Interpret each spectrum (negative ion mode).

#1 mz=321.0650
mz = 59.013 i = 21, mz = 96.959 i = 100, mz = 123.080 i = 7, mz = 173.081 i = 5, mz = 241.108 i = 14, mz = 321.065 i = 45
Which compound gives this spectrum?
No confident match or formula. Energy setting: 27.5.

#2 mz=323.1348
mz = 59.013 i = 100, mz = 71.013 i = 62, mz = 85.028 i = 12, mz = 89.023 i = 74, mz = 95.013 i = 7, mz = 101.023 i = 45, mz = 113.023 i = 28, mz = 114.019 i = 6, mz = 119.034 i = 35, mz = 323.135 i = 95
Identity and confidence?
No annotation. Energy setting: 27.5.

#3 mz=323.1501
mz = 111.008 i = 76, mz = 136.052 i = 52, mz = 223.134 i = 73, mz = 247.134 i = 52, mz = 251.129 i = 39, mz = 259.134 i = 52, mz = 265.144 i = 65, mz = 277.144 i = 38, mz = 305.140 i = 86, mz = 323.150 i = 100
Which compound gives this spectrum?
Composition C17H23O6-; not identified further. Energy setting: 27.5.
Assigned peaks: 323.150 C17H23O6- (precursor); 305.140 C17H21O5- (loss of H2O); 277.144 C16H21O4- (loss of CH2O2); 265.144 C15H21O4- (loss of C2H2O2); 259.134 C16H19O3- (loss of CH2O2 + H2O); 251.129 C14H19O4- (loss of C3H4O2); 247.134 C15H19O3- (loss of C2H4O3); 223.134 C13H19O3-

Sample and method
Organism listed for the study: Sesbania cannabina
Instrument: Q Exactive
Title: Reference metabolome of Sesbania cannabina, several tissues, redundant spectra removed
